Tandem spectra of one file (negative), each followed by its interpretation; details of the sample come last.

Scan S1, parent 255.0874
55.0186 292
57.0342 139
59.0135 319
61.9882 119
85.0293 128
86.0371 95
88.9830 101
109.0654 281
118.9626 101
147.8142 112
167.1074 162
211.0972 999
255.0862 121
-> The ion is C12H15O6-. (p = 1.00). RT 6.6 min. CE 35.
Peak formulas, by exact mass: 55.0186 C3H3O- | 57.0342 C3H5O- | 59.0135 C2H3O2- | 85.0293 C4H5O2- | 109.0654 C7H9O- | 167.1074 C10H15O2- loss of C2O4 | 211.0972 C11H15O4- loss of CO2 | 255.0862 C12H15O6- precursor

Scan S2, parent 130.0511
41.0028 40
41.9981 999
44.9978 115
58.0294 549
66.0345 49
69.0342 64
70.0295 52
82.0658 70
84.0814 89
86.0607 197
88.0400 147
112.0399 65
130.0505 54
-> The ion is C5H8NO3-. (p = 0.99). RT 6.6 min. CE 35.
Peak formulas, by exact mass: 41.0028 C2HO- loss of C3H7NO2 | 41.9981 CNO- loss of C4H8O2 | 44.9978 CHO2- loss of C4H7NO | 58.0294 C2H4NO- loss of C3H4O2 | 66.0345 C4H4N- loss of CH2O2 + H2O | 69.0342 C4H5O- loss of CH3NO2 | 70.0295 C3H4NO- loss of C2H4O2 | 86.0607 C4H8NO- loss of CO2 | 88.0400 C3H6NO2- loss of C2H2O | 112.0399 C5H6NO2- loss of H2O | 130.0505 C5H8NO3- precursor

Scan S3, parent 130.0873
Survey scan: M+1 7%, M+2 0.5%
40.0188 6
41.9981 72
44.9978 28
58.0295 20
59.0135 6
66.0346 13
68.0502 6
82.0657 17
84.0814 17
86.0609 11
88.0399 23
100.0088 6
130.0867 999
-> The ion is C6H12NO2-. Class: Carboxylic acids and derivatives. (p = 1.00). RT 6.6 min. CE 35.
Peak formulas, by exact mass: 40.0188 C2H2N- loss of C4H10O2 | 41.9981 CNO- loss of C5H12O | 44.9978 CHO2- loss of C5H11N | 58.0295 C2H4NO- loss of C4H8O | 59.0135 C2H3O2- loss of C4H9N | 66.0346 C4H4N- loss of C2H8O2 | 68.0502 C4H6N- loss of C2H6O2 | 82.0657 C5H8N- loss of CH4O2 | 84.0814 C5H10N- loss of CH2O2 | 86.0609 C4H8NO- loss of C2H4O | 88.0399 C3H6NO2- loss of C3H6 | 130.0867 C6H12NO2- precursor

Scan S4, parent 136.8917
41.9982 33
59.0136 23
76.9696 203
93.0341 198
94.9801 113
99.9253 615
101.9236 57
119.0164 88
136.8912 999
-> No confident match or formula. RT 6.8 min. CE 35.

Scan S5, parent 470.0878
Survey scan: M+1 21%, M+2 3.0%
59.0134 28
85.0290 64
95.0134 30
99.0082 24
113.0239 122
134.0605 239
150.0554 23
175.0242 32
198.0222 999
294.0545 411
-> Likely formula C18H21N3O10S ([M-H]-, ion C18H20N3O10S-). Class: Organooxygen compounds. (p = 0.99). RT 6.8 min. CE 35.
Candidates for C18H21N3O10S [M-H]-, with the chance of each: CC(=O)Nc1ccc(S(=O)(=O)N(c2cc(C)on2)C2OC(C(=O)O)C(O)C(O)C2O)cc1 (in silico): 12% | not listed: 88%
Peak formulas, by exact mass: 85.0290 C4H5O2- | 113.0239 C5H5O3- | 134.0605 C8H8NO- | 198.0222 C8H8NO3S- | 294.0545 C12H12N3O4S-

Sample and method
Organism or sample type: Homo sapiens
Instrument: Thermo Orbitrap Fusion Lumos Tribrid
This injection: method: HILIC negative; time: day 28 after CAR T infusion; treatment: CD19 CAR T cell therapy; material: bone marrow serum; clinical group: leukemia, short-term responder to CD19 CAR T therapy; outcome: Short term responders
Study: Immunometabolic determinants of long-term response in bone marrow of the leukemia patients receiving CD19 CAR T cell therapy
